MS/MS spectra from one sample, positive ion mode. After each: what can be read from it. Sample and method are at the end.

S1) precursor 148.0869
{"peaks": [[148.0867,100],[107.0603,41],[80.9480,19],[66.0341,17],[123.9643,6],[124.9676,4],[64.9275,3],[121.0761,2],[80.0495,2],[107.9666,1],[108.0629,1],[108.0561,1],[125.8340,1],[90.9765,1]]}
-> Ion formula C8H10N3+; adduct and structure open. It comes off at 11.8 min.
Assigned peaks: 148.0867 = C8H10N3+ precursor | 121.0761 = C7H9N2+ (loss of HCN) | 107.0603 = C6H7N2+ (loss of C2H3N) | 80.0495 = C5H6N+ (loss of C3H4N2) | 66.0341 = C4H4N+ (loss of C4H6N2)

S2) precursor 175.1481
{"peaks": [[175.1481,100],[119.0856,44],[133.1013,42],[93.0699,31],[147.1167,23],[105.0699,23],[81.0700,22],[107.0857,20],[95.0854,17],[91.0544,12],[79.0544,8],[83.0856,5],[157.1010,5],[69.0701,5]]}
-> Ion formula C13H19+; adduct and structure open. It comes off at 5.1 min.
Assigned peaks: 175.1481 = C13H19+ precursor | 147.1167 = C11H15+ (loss of C2H4) | 133.1013 = C10H13+ (loss of C3H6) | 119.0856 = C9H11+ (loss of C4H8) | 107.0857 = C8H11+ (loss of C5H8) | 105.0699 = C8H9+ (loss of C5H10) | 95.0854 = C7H11+ (loss of C6H8) | 93.0699 = C7H9+ (loss of C6H10) | 91.0544 = C7H7+ (loss of C6H12) | 83.0856 = C6H11+ (loss of C7H8) | 81.0700 = C6H9+ (loss of C7H10) | 79.0544 = C6H7+ (loss of C7H12) | 69.0701 = C5H9+

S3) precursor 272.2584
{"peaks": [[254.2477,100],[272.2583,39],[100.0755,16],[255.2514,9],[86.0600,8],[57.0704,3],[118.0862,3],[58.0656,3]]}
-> Likely formula C16H33NO2 ([M+H]+, ion C16H34NO2+). It comes off at 5.2 min.
Assigned peaks: 272.2583 = C16H34NO2+ precursor | 254.2477 = C16H32NO+ (loss of H2O) | 100.0755 = C5H10NO+ | 86.0600 = C4H8NO+
Candidates for C16H33NO2 [M+H]+, with the chance of each: 11% CCCCCCCCCCCCN1CCOC(O)C1 (in silico) | 89% none of these

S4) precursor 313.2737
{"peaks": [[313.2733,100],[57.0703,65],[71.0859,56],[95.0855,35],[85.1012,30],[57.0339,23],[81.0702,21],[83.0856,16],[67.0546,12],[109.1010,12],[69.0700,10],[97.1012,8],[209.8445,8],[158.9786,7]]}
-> Ion formula C19H37O3+; adduct and structure open. Likely class: Glycerolipids. It comes off at 7.8 min.
Assigned peaks: 313.2733 = C19H37O3+ precursor | 109.1010 = C8H13+ | 97.1012 = C7H13+ | 95.0855 = C7H11+ | 85.1012 = C6H13+ | 83.0856 = C6H11+ | 81.0702 = C6H9+ | 71.0859 = C5H11+ | 69.0700 = C5H9+ | 67.0546 = C5H7+ | 57.0703 = C4H9+ | 57.0339 = C3H5O+

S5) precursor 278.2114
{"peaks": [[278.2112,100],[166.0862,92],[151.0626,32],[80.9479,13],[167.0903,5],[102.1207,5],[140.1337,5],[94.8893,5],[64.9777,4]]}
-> [M+H]+ of C17H27NO2: 2-Ethylhexyl 4-(dimethylamino)benzoate, CCCCC(CC)COC(=O)c1ccc(N(C)C)cc1. Likely class: Benzene and substituted derivatives. It comes off at 7.8 min.
Assigned peaks: 278.2112 = C17H28NO2+ precursor | 166.0862 = C9H12NO2+ | 151.0626 = C8H9NO2+•
Candidates for C17H27NO2 [M+H]+, with the chance of each: 94% 2-Ethylhexyl 4-(dimethylamino)benzoate, CCCCC(CC)COC(=O)c1ccc(N(C)C)cc1 | 6% none of these

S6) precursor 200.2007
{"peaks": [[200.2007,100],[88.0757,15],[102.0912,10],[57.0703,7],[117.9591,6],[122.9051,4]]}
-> Likely formula C12H25NO ([M+H]+, ion C12H26NO+). It comes off at 6.0 min.
Assigned peaks: 200.2007 = C12H26NO+ precursor | 102.0912 = C5H12NO+ (loss of C7H14) | 88.0757 = C4H10NO+ | 57.0703 = C4H9+
Candidates for C12H25NO [M+H]+, with the chance of each: 41% Dodecanamide, CCCCCCCCCCCC(N)=O | 59% none of these

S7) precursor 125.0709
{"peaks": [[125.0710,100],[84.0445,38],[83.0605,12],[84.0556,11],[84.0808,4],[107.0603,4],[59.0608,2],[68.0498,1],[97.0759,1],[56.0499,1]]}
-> Ion formula C6H9N2O+; adduct and structure open. Likely class: Diazines. It comes off at 11.8 min.
Assigned peaks: 125.0710 = C6H9N2O+ precursor | 107.0603 = C6H7N2+ (loss of H2O) | 84.0445 = C4H6NO+ (loss of C2H3N) | 83.0605 = C4H7N2+ (loss of C2H2O)

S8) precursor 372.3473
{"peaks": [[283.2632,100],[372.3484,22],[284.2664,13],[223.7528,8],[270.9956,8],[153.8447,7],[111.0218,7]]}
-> Ion formula C22H46NO3+; adduct and structure open. It comes off at 7.0 min.
Assigned peaks: 372.3484 = C22H46NO3+ precursor | 283.2632 = C18H35O2+ (loss of C4H11NO)

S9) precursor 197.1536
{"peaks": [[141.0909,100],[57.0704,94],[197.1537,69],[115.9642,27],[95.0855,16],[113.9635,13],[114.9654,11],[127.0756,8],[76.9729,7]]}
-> Likely formula C12H20O2 ([M+H]+, ion C12H21O2+). It comes off at 5.7 min.
Assigned peaks: 197.1537 = C12H21O2+ precursor | 141.0909 = C8H13O2+ (loss of C4H8) | 127.0756 = C7H11O2+ (loss of C5H10) | 95.0855 = C7H11+ | 57.0704 = C4H9+
Candidates for C12H20O2 [M+H]+, with the chance of each: 44% 2-tert-butyl-5,5-dimethylcyclohexane-1,3-dione, CC1(C)CC(=O)C(C(C)(C)C)C(=O)C1 | 6% 5,5-dimethyl-3-(2-methylpropoxy)cyclohex-2-en-1-one, CC(C)COC1=CC(=O)CC(C)(C)C1 | 50% none of these

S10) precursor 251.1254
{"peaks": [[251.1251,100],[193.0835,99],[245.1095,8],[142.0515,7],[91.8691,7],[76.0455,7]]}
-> Ion formula C12H20NaO4+; adduct and structure open. It comes off at 9.8 min.
Assigned peaks: 251.1251 = C12H20NaO4+ precursor | 193.0835 = C9H14NaO3+ (loss of C3H6O)

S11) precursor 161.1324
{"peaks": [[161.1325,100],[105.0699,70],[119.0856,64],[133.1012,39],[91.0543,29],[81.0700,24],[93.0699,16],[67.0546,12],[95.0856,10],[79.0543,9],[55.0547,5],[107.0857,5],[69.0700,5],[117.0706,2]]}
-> Ion formula C12H17+; adduct and structure open. It comes off at 5.1 min.
Assigned peaks: 161.1325 = C12H17+ precursor | 133.1012 = C10H13+ (loss of C2H4) | 119.0856 = C9H11+ (loss of C3H6) | 107.0857 = C8H11+ (loss of C4H6) | 105.0699 = C8H9+ (loss of C4H8) | 95.0856 = C7H11+ (loss of C5H6) | 93.0699 = C7H9+ (loss of C5H8) | 91.0543 = C7H7+ (loss of C5H10) | 81.0700 = C6H9+ (loss of C6H8) | 79.0543 = C6H7+ (loss of C6H10) | 69.0700 = C5H9+ (loss of C7H8) | 67.0546 = C5H7+ (loss of C7H10) | 55.0547 = C4H7+

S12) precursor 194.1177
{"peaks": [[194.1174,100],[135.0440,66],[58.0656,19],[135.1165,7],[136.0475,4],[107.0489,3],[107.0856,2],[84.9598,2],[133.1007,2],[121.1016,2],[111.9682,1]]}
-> Ion formula C11H16NO2+; adduct and structure open. It comes off at 5.1 min.
Assigned peaks: 194.1174 = C11H16NO2+ precursor | 135.1165 = C10H15+ (loss of CHNO2) | 135.0440 = C8H7O2+ (loss of C3H9N) | 107.0489 = C7H7O+ (loss of C4H9NO) | 58.0656 = C3H8N+
Candidates for C11H16NO2 [M]+, with the chance of each: 30% (4-carboxyphenyl)methyl-trimethylazanium, C[N+](C)(C)Cc1ccc(C(=O)O)cc1 | 70% none of these

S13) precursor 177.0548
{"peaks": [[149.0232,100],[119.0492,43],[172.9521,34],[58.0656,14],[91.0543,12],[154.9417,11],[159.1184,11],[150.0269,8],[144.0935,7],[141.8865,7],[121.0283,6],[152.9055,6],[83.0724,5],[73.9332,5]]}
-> Ion formula C10H9O3+; adduct and structure open. It comes off at 5.0 min.
Assigned peaks: 149.0232 = C8H5O3+ (loss of C2H4) | 121.0283 = C7H5O2+ (loss of C3H4O) | 119.0492 = C8H7O+ (loss of C2H2O2) | 91.0543 = C7H7+ (loss of C3H2O3)
Candidates for C10H10O4 [M+H-H2O]+, with the chance of each: 29% Monoethyl phthalate, CCOC(=O)c1ccccc1C(=O)O | 71% none of these

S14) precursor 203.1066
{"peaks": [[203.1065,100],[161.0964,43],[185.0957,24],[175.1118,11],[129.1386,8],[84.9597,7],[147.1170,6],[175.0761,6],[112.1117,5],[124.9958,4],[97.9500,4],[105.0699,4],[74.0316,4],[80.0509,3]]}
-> Ion formula C13H15O2+; adduct and structure open. It comes off at 5.1 min.
Assigned peaks: 203.1065 = C13H15O2+ precursor | 185.0957 = C13H13O+ (loss of H2O) | 175.1118 = C12H15O+ (loss of CO) | 175.0761 = C11H11O2+ (loss of C2H4) | 161.0964 = C11H13O+ (loss of C2H2O) | 147.1170 = C11H15+ (loss of C2O2) | 105.0699 = C8H9+ (loss of C5H6O2)
Candidates for C13H14O2 [M+H]+, with the chance of each: 15% octadecanoyl-[ACP], C=C(C)C1Cc2cc(C(C)=O)ccc2O1 | 85% none of these

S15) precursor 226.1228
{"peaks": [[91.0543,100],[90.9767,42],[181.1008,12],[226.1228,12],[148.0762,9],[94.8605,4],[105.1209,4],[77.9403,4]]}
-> Ion formula C15H16NO+; adduct and structure open. It comes off at 5.1 min.
Assigned peaks: 226.1228 = C15H16NO+ precursor | 181.1008 = C14H13+ (loss of CH3NO) | 148.0762 = C9H10NO+ (loss of C6H6) | 91.0543 = C7H7+

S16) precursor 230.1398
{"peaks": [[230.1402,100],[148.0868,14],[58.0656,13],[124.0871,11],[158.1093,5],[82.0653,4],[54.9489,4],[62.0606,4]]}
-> Tentative composition C12H16N5+. It comes off at 11.8 min.
Assigned peaks: 230.1402 = C12H16N5+ precursor | 148.0868 = C8H10N3+ (loss of C4H6N2) | 124.0871 = C6H10N3+ | 82.0653 = C5H8N+ | 58.0656 = C3H8N+

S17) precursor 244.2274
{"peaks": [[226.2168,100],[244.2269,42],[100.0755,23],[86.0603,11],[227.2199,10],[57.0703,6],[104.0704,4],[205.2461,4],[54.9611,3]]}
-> Likely formula C14H29NO2 ([M+H]+, ion C14H30NO2+). It comes off at 4.4 min.
Assigned peaks: 244.2269 = C14H30NO2+ precursor | 226.2168 = C14H28NO+ (loss of H2O) | 104.0704 = C4H10NO2+ | 100.0755 = C5H10NO+ | 86.0603 = C4H8NO+ | 57.0703 = C4H9+

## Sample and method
Mass spectrometer: Q Exactive
Preparation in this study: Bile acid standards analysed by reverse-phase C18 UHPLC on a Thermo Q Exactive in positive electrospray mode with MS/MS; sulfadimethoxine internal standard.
Material: deoxycholic acid
Method: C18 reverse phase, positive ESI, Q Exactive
Run type: standard
Study: ONR Primary Bile acids
